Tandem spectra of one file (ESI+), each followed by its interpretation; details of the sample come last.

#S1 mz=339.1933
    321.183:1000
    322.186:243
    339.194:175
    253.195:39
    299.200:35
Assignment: Ion C20H28NaO3+, likely [M+Na]+ of C20H28O3; structure open. tR 5.0 min.
Candidates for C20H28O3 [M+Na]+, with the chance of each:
- CC(C)(O)c1ccc2c(c1)CCC1C(C)(C(=O)O)CCCC21C 0.47
- CC(C)c1ccc2c(c1)C(O)CC1C(C)(C(=O)O)CCCC21C 0.10
- something else 0.43
Fragment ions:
- m/z 339.194 C20H28NaO3+ (precursor)
- m/z 321.183 C20H26NaO2+

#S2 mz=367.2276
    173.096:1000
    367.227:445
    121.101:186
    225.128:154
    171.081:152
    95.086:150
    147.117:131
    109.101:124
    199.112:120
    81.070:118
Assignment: Ion formula C24H31O3+; adduct and structure open. Likely class: Steroids and steroid derivatives. tR 5.0 min.
Fragment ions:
- m/z 367.227 C24H31O3+ (precursor)
- m/z 225.128 C16H17O+
- m/z 199.112 C14H15O+
- m/z 173.096 C12H13O+
- m/z 171.081 C12H11O+
- m/z 147.117 C11H15+
- m/z 121.101 C9H13+
- m/z 109.101 C8H13+
- m/z 95.086 C7H11+
- m/z 81.070 C6H9+

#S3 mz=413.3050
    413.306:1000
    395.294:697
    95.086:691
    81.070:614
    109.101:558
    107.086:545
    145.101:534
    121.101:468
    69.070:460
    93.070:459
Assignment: Ion formula C27H41O3+; adduct and structure open. Likely class: Steroids and steroid derivatives. May be an in-source fragment. tR 5.1 min.
Fragment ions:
- m/z 413.306 C27H41O3+ (precursor)
- m/z 395.294 C27H39O2+
- m/z 145.101 C11H13+
- m/z 121.101 C9H13+
- m/z 109.101 C8H13+
- m/z 107.086 C8H11+
- m/z 95.086 C7H11+
- m/z 93.070 C7H9+
- m/z 81.070 C6H9+
- m/z 69.070 C5H9+

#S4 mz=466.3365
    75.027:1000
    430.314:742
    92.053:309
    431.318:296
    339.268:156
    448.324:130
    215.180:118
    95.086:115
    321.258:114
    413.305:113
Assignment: Ion C27H48NO3S+, likely [M+H]+ of C27H47NO3S; structure open. Likely class: Steroids and steroid derivatives. tR 5.1 min.
Candidates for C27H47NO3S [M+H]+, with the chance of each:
- CSCCNC(=O)CCC(C)C1CCC2C3CCC4CC(O)CCC4(C)C3CC(O)C12C 0.16
- CSCCNC(=O)CCC(C)C1CCC2C3C(O)CC4CC(O)CCC4(C)C3CCC12C 0.11
- CSCCNC(=O)CCC(C)C1CCC2C3CC(O)C4CC(O)CCC4(C)C3CCC12C (in silico) 0.03
- something else 0.70
Fragment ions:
- m/z 448.324 C27H46NO2S+
- m/z 430.314 C27H44NOS+
- m/z 339.268 C24H35O+
- m/z 321.258 C24H33+
- m/z 215.180 C16H23+
- m/z 95.086 C7H11+
- m/z 92.053 C3H10NS+
- m/z 75.027 C3H7S+

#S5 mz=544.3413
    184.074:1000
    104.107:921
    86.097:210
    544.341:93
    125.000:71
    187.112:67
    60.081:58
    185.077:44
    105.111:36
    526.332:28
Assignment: Lipid: LPC 20:4 (C28H50NO7P, [M+H]+). tR 5.1 min.
Fragment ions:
- m/z 544.341 C28H51NO7P+ (precursor)
- m/z 187.112 C13H15O+
- m/z 184.074 C5H15NO4P+
- m/z 125.000 C2H6O4P+
- m/z 104.107 C5H14NO+
- m/z 86.097 C5H12N+
- m/z 60.081 C3H10N+

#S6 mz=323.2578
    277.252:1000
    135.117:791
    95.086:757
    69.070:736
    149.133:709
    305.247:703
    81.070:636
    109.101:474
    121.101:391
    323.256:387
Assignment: Ion C20H35O3+, likely [M+H]+ of C20H34O3; structure open. Likely class: Prenol lipids. tR 5.1 min.
Candidates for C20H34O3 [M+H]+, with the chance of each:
- Imbricatolic Acid, C=C1CCC2C(C)(C(=O)O)CCCC2(C)C1CCC(C)CCO 0.13
- something else 0.87
Fragment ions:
- m/z 323.256 C20H35O3+ (precursor)
- m/z 305.247 C20H33O2+
- m/z 277.252 C19H33O+
- m/z 149.133 C11H17+
- m/z 135.117 C10H15+
- m/z 121.101 C9H13+
- m/z 109.101 C8H13+
- m/z 95.086 C7H11+
- m/z 81.070 C6H9+
- m/z 69.070 C5H9+

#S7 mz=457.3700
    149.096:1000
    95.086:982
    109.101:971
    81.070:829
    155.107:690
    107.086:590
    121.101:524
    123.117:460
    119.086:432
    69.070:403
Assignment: Ion C30H49O3+, likely [M+H]+ of C30H48O3; structure open. Likely class: Prenol lipids. tR 5.1 min.
Fragment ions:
- m/z 155.107 C9H15O2+
- m/z 149.096 C10H13O+
- m/z 123.117 C9H15+
- m/z 121.101 C9H13+
- m/z 119.086 C9H11+
- m/z 109.101 C8H13+
- m/z 107.086 C8H11+
- m/z 95.086 C7H11+
- m/z 81.070 C6H9+
- m/z 69.070 C5H9+

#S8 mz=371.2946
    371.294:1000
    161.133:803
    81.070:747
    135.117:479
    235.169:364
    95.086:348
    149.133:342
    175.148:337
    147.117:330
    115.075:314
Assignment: Ion formula C25H39O2+; adduct and structure open. Likely class: Steroids and steroid derivatives. tR 5.1 min.
Fragment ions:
- m/z 371.294 C25H39O2+ (precursor)
- m/z 235.169 C15H23O2+
- m/z 175.148 C13H19+
- m/z 161.133 C12H17+
- m/z 149.133 C11H17+
- m/z 147.117 C11H15+
- m/z 135.117 C10H15+
- m/z 115.075 C6H11O2+
- m/z 95.086 C7H11+
- m/z 81.070 C6H9+

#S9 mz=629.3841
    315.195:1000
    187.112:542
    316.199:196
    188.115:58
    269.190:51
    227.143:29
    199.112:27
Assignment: Ion formula C40H53O6+; adduct and structure open. Likely class: Prenol lipids. tR 5.1 min.
Fragment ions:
- m/z 315.195 C20H27O3+
- m/z 269.190 C19H25O+
- m/z 187.112 C13H15O+

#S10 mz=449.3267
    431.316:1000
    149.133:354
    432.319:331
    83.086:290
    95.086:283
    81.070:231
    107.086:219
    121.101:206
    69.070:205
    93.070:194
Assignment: Ion formula C27H45O5+; adduct and structure open. This ion alone may not settle the call. tR 5.2 min.
Fragment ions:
- m/z 431.316 C27H43O4+
- m/z 149.133 C11H17+
- m/z 121.101 C9H13+
- m/z 107.086 C8H11+
- m/z 95.086 C7H11+
- m/z 93.070 C7H9+
- m/z 83.086 C6H11+
- m/z 81.070 C6H9+
- m/z 69.070 C5H9+

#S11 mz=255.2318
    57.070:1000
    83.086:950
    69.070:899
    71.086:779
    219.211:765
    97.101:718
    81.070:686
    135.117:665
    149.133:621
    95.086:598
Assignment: Ion formula C16H31O2+; adduct and structure open. Likely class: Fatty Acyls. tR 5.2 min.
Fragment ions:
- m/z 219.211 C16H27+
- m/z 135.117 C10H15+
- m/z 97.101 C7H13+
- m/z 95.086 C7H11+
- m/z 83.086 C6H11+
- m/z 81.070 C6H9+
- m/z 71.086 C5H11+
- m/z 69.070 C5H9+
- m/z 57.070 C4H9+

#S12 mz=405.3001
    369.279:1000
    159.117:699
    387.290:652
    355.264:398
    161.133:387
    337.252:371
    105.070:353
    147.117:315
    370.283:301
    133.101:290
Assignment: C25H40O4, [M+H]+: C1CC2(C)C(CC1O)C(=O)CC1C2CCC2(C)C(C(C)CCC(=O)OC)CCC12 or an isomer (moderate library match). Could also be methyl (3alpha)-3-hydroxy-12-oxocholan-24-oate (COC(=O)CCC(C)C1CCC2C3CCC4CC(O)CCC4(C)C3CC(=O)C12C). Compound class: Lipids and lipid-like molecules > Steroids and steroid derivatives. tR 5.2 min.
Fragment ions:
- m/z 387.290 C25H39O3+
- m/z 369.279 C25H37O2+
- m/z 355.264 C24H35O2+
- m/z 337.252 C24H33O+
- m/z 161.133 C12H17+
- m/z 159.117 C12H15+
- m/z 147.117 C11H15+
- m/z 133.101 C10H13+
- m/z 105.070 C8H9+

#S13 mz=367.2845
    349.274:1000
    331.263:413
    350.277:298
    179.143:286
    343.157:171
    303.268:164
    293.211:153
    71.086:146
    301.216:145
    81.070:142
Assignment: Ion C22H39O4+, likely [M+H]+ of C22H38O4; structure open. tR 5.2 min.
Fragment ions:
- m/z 349.274 C22H37O3+
- m/z 331.263 C22H35O2+
- m/z 303.268 C21H35O+
- m/z 301.216 C20H29O2+
- m/z 293.211 C18H29O3+
- m/z 179.143 C12H19O+
- m/z 81.070 C6H9+
- m/z 71.086 C5H11+

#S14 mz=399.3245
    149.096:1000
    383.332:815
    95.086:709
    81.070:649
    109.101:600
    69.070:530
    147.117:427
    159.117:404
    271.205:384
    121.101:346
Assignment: Best ion formula, uncertain: C27H43O2+. tR 5.2 min.
Fragment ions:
- m/z 271.205 C19H27O+
- m/z 159.117 C12H15+
- m/z 149.096 C10H13O+
- m/z 147.117 C11H15+
- m/z 121.101 C9H13+
- m/z 109.101 C8H13+
- m/z 95.086 C7H11+
- m/z 81.070 C6H9+
- m/z 69.070 C5H9+

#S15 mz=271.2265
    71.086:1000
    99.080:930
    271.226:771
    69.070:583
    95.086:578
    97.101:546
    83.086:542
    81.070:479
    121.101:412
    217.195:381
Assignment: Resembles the [M+H-H2O]+ spectrum of FA 18:1;O2 (m/z 297.2424); the precursor differs by -C2H2. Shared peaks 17, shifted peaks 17. That gives C16H31O3+. The scaffold is a hypothesis. tR 5.2 min.
Fragment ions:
- m/z 271.226 C16H31O3+ (precursor)
- m/z 217.195 C16H25+
- m/z 121.101 C9H13+
- m/z 99.080 C6H11O+
- m/z 97.101 C7H13+
- m/z 95.086 C7H11+
- m/z 83.086 C6H11+
- m/z 81.070 C6H9+
- m/z 71.086 C5H11+
- m/z 69.070 C5H9+

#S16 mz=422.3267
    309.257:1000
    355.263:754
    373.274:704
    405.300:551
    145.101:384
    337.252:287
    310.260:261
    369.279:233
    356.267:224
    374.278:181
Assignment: Ion formula C25H44NO4+; adduct and structure open. Likely class: Steroids and steroid derivatives. tR 5.2 min.
Fragment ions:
- m/z 405.300 C25H41O4+
- m/z 373.274 C24H37O3+
- m/z 369.279 C25H37O2+
- m/z 355.263 C24H35O2+
- m/z 337.252 C24H33O+
- m/z 309.257 C23H33+
- m/z 145.101 C11H13+

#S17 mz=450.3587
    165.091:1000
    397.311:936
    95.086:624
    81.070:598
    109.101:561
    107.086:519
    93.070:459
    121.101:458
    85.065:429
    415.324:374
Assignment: Best ion formula, uncertain: C27H48NO4+. tR 5.2 min.
Fragment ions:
- m/z 397.311 C27H41O2+
- m/z 165.091 C10H13O2+
- m/z 121.101 C9H13+
- m/z 109.101 C8H13+
- m/z 107.086 C8H11+
- m/z 95.086 C7H11+
- m/z 93.070 C7H9+
- m/z 85.065 C5H9O+
- m/z 81.070 C6H9+

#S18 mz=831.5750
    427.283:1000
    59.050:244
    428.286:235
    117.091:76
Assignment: No annotation. tR 5.3 min.

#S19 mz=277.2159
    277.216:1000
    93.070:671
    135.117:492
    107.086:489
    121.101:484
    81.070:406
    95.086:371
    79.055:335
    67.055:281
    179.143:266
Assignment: Ion formula C18H29O2+; adduct and structure open. tR 5.3 min.
Fragment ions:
- m/z 277.216 C18H29O2+ (precursor)
- m/z 179.143 C12H19O+
- m/z 135.117 C10H15+
- m/z 121.101 C9H13+
- m/z 107.086 C8H11+
- m/z 95.086 C7H11+
- m/z 93.070 C7H9+
- m/z 81.070 C6H9+
- m/z 79.055 C6H7+
- m/z 67.055 C5H7+

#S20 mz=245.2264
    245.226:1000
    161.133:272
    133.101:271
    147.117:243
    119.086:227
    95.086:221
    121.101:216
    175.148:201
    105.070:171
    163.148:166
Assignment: Ion formula C18H29+; adduct and structure open. tR 5.3 min.
Fragment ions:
- m/z 245.226 C18H29+ (precursor)
- m/z 175.148 C13H19+
- m/z 163.148 C12H19+
- m/z 161.133 C12H17+
- m/z 147.117 C11H15+
- m/z 133.101 C10H13+
- m/z 121.101 C9H13+
- m/z 119.086 C9H11+
- m/z 105.070 C8H9+
- m/z 95.086 C7H11+

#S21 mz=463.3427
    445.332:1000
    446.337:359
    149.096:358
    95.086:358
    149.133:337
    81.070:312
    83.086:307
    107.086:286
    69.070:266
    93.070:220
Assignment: Ion formula C28H47O5+; adduct and structure open. tR 5.3 min.
Fragment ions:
- m/z 445.332 C28H45O4+
- m/z 149.133 C11H17+
- m/z 149.096 C10H13O+
- m/z 107.086 C8H11+
- m/z 95.086 C7H11+
- m/z 93.070 C7H9+
- m/z 83.086 C6H11+
- m/z 81.070 C6H9+
- m/z 69.070 C5H9+

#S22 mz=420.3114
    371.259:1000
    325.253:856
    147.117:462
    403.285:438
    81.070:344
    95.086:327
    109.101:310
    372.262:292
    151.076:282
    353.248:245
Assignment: Ion formula C25H42NO4+; adduct and structure open. Likely class: Steroids and steroid derivatives. tR 5.3 min.
Fragment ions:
- m/z 403.285 C25H39O4+
- m/z 371.259 C24H35O3+
- m/z 353.248 C24H33O2+
- m/z 325.253 C23H33O+
- m/z 151.076 C9H11O2+
- m/z 147.117 C11H15+
- m/z 109.101 C8H13+
- m/z 95.086 C7H11+
- m/z 81.070 C6H9+

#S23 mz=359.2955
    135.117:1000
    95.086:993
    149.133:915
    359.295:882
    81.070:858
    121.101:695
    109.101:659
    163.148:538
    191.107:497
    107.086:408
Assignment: Ion formula C24H39O2+; adduct and structure open. Likely class: Steroids and steroid derivatives. tR 5.3 min.
Fragment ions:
- m/z 359.295 C24H39O2+ (precursor)
- m/z 191.107 C12H15O2+
- m/z 163.148 C12H19+
- m/z 149.133 C11H17+
- m/z 135.117 C10H15+
- m/z 121.101 C9H13+
- m/z 109.101 C8H13+
- m/z 107.086 C8H11+
- m/z 95.086 C7H11+
- m/z 81.070 C6H9+

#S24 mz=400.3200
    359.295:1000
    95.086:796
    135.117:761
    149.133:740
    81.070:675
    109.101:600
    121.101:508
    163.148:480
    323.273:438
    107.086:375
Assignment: Ion formula C26H42NO2+; adduct and structure open. Likely class: Steroids and steroid derivatives. tR 5.4 min.
Fragment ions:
- m/z 359.295 C24H39O2+
- m/z 323.273 C24H35+
- m/z 163.148 C12H19+
- m/z 149.133 C11H17+
- m/z 135.117 C10H15+
- m/z 121.101 C9H13+
- m/z 109.101 C8H13+
- m/z 107.086 C8H11+
- m/z 95.086 C7H11+
- m/z 81.070 C6H9+

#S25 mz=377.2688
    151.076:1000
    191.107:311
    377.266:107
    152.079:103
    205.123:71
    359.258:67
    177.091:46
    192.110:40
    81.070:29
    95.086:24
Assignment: Ion formula C23H37O4+; adduct and structure open. Likely class: Benzopyrans. tR 5.4 min.
Fragment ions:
- m/z 377.266 C23H37O4+ (precursor)
- m/z 359.258 C23H35O3+
- m/z 205.123 C13H17O2+
- m/z 191.107 C12H15O2+
- m/z 177.091 C11H13O2+
- m/z 151.076 C9H11O2+

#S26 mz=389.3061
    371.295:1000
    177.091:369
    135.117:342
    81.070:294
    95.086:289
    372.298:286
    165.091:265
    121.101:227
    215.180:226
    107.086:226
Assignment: Ion formula C25H41O3+; adduct and structure open. Likely class: Steroids and steroid derivatives. tR 5.4 min.
Fragment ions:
- m/z 371.295 C25H39O2+
- m/z 215.180 C16H23+
- m/z 177.091 C11H13O2+
- m/z 165.091 C10H13O2+
- m/z 135.117 C10H15+
- m/z 121.101 C9H13+
- m/z 107.086 C8H11+
- m/z 95.086 C7H11+
- m/z 81.070 C6H9+

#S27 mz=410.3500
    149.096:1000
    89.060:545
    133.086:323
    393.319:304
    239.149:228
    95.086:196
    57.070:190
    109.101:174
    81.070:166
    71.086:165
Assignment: Ion C21H48NO6+, likely [M+NH4]+ of C21H44O6; structure open. Likely class: Organooxygen compounds. tR 5.4 min.
Candidates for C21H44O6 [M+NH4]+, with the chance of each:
- 2-[2-[2-[2-(2-undecoxyethoxy)ethoxy]ethoxy]ethoxy]ethanol, CCCCCCCCCCCOCCOCCOCCOCCOCCO 0.48
- CCCCCCC(C)CCCOCCOCCOCCOCCOCCO 0.03
- something else 0.49
Fragment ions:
- m/z 239.149 C10H23O6+
- m/z 149.096 C10H13O+
- m/z 109.101 C8H13+
- m/z 95.086 C7H11+
- m/z 81.070 C6H9+
- m/z 71.086 C5H11+
- m/z 57.070 C4H9+

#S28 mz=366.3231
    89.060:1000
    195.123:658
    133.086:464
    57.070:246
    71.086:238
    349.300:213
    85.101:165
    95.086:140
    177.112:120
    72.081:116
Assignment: Ion C19H44NO5+, likely [M+NH4]+ of C19H40O5; structure open. Likely class: Organooxygen compounds. tR 5.4 min.
Candidates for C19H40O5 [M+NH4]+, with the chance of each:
- 2-[2-[2-(2-undecoxyethoxy)ethoxy]ethoxy]ethanol, CCCCCCCCCCCOCCOCCOCCOCCO 0.50
- 2-[2-[2-[2-(9-methyldecoxy)ethoxy]ethoxy]ethoxy]ethanol, CC(C)CCCCCCCCOCCOCCOCCOCCO 0.04
- something else 0.46
Fragment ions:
- m/z 195.123 C8H19O5+
- m/z 95.086 C7H11+
- m/z 85.101 C6H13+
- m/z 71.086 C5H11+
- m/z 57.070 C4H9+

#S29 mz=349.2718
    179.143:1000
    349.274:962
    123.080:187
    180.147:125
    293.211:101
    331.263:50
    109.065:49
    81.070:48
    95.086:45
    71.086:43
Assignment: Best ion formula, uncertain: C22H37O3+. tR 5.4 min.
Candidates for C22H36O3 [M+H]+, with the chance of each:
- CCCC=Cc1oc(CCCCCCCCCCC(=O)O)c(C)c1C 0.09
- 12,15-Epoxy-13,14-dimethyleicosa-10,12,14-trienoic acid, CCCCCc1oc(C=CCCCCCCCCC(=O)O)c(C)c1C 0.07
- something else 0.84
Fragment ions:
- m/z 349.274 C22H37O3+ (precursor)
- m/z 331.263 C22H35O2+
- m/z 293.211 C18H29O3+
- m/z 179.143 C12H19O+
- m/z 123.080 C8H11O+
- m/z 109.065 C7H9O+
- m/z 95.086 C7H11+
- m/z 81.070 C6H9+
- m/z 71.086 C5H11+

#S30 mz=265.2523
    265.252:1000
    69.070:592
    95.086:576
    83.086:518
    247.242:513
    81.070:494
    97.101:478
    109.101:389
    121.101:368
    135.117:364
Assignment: Ion formula C18H33O+; adduct and structure open. Likely class: Fatty Acyls. tR 5.4 min.
Fragment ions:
- m/z 265.252 C18H33O+ (precursor)
- m/z 247.242 C18H31+
- m/z 135.117 C10H15+
- m/z 121.101 C9H13+
- m/z 109.101 C8H13+
- m/z 97.101 C7H13+
- m/z 95.086 C7H11+
- m/z 83.086 C6H11+
- m/z 81.070 C6H9+
- m/z 69.070 C5H9+

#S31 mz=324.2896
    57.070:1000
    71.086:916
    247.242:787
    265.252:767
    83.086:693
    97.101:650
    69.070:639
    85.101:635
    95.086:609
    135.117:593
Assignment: Level 3: related to FA 18:1 amide, with +C2H2O (+42.0106 Da). 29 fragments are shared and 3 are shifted. So [M+H]+ of C20H37NO2. Reads as an acetyl group added. Treat the relationship as a lead only. tR 5.4 min.
Fragment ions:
- m/z 265.252 C18H33O+
- m/z 247.242 C18H31+
- m/z 135.117 C10H15+
- m/z 97.101 C7H13+
- m/z 95.086 C7H11+
- m/z 85.101 C6H13+
- m/z 83.086 C6H11+
- m/z 71.086 C5H11+
- m/z 69.070 C5H9+
- m/z 57.070 C4H9+

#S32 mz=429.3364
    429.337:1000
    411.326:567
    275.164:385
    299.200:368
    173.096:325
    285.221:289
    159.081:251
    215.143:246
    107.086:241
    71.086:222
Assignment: Ion formula C28H45O3+; adduct and structure open. tR 5.5 min.
Fragment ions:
- m/z 429.337 C28H45O3+ (precursor)
- m/z 411.326 C28H43O2+
- m/z 299.200 C20H27O2+
- m/z 285.221 C20H29O+
- m/z 275.164 C17H23O3+
- m/z 215.143 C15H19O+
- m/z 173.096 C12H13O+
- m/z 159.081 C11H11O+
- m/z 107.086 C8H11+
- m/z 71.086 C5H11+

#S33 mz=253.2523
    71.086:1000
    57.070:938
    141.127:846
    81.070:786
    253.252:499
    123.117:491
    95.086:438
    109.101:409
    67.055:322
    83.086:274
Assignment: Ion formula C17H33O+; adduct and structure open. Likely class: Fatty Acyls. tR 5.5 min.
Fragment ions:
- m/z 253.252 C17H33O+ (precursor)
- m/z 141.127 C9H17O+
- m/z 123.117 C9H15+
- m/z 109.101 C8H13+
- m/z 95.086 C7H11+
- m/z 83.086 C6H11+
- m/z 81.070 C6H9+
- m/z 71.086 C5H11+
- m/z 67.055 C5H7+
- m/z 57.070 C4H9+

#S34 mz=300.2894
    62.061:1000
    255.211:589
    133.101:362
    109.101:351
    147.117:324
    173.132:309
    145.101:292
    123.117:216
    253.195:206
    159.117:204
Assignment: Level 3: NAE 16:0 | C18H37NO2 | [M+H]+. The spectrum gives chain length, not branching or attachment site. tR 5.5 min.
Fragment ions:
- m/z 147.117 C11H15+
- m/z 133.101 C10H13+
- m/z 123.117 C9H15+
- m/z 109.101 C8H13+
- m/z 62.061 C2H8NO+

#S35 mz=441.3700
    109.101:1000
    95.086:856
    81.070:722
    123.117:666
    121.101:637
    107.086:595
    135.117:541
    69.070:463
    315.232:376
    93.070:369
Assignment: Ion formula C30H49O2+; adduct and structure open. Likely class: Prenol lipids. tR 5.6 min.
Fragment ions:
- m/z 315.232 C21H31O2+
- m/z 135.117 C10H15+
- m/z 123.117 C9H15+
- m/z 121.101 C9H13+
- m/z 109.101 C8H13+
- m/z 107.086 C8H11+
- m/z 95.086 C7H11+
- m/z 93.070 C7H9+
- m/z 81.070 C6H9+
- m/z 69.070 C5H9+

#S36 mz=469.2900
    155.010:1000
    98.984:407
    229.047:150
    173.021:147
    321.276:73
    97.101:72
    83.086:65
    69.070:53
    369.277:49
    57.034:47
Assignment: [M+H]+ of LPG O-16:1, C22H45O8P. tR 5.6 min.
Fragment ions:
- m/z 369.277 C18H42O5P+
- m/z 229.047 C6H14O7P+
- m/z 173.021 C3H10O6P+
- m/z 155.010 C3H8O5P+
- m/z 98.984 H4O4P+
- m/z 97.101 C7H13+
- m/z 83.086 C6H11+
- m/z 69.070 C5H9+
- m/z 57.034 C3H5O+

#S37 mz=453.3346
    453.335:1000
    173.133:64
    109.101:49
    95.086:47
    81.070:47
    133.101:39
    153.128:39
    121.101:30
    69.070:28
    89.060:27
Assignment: Ion formula C30H45O3+; adduct and structure open. Likely class: Prenol lipids. tR 5.6 min.
Fragment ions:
- m/z 453.335 C30H45O3+ (precursor)
- m/z 173.133 C13H17+
- m/z 153.128 C10H17O+
- m/z 133.101 C10H13+
- m/z 121.101 C9H13+
- m/z 109.101 C8H13+
- m/z 95.086 C7H11+
- m/z 81.070 C6H9+
- m/z 69.070 C5H9+

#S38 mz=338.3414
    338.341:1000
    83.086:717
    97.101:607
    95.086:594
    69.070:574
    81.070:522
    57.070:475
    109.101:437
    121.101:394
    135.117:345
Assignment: Ion formula C22H44NO+; adduct and structure open. Likely class: Fatty Acyls. tR 5.6 min.
Fragment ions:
- m/z 338.341 C22H44NO+ (precursor)
- m/z 135.117 C10H15+
- m/z 121.101 C9H13+
- m/z 109.101 C8H13+
- m/z 97.101 C7H13+
- m/z 95.086 C7H11+
- m/z 83.086 C6H11+
- m/z 81.070 C6H9+
- m/z 69.070 C5H9+
- m/z 57.070 C4H9+

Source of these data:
Species: Rattus norvegicus
MS platform: Q Exactive
Run details: material: feces
Data set: ONR RatStudy
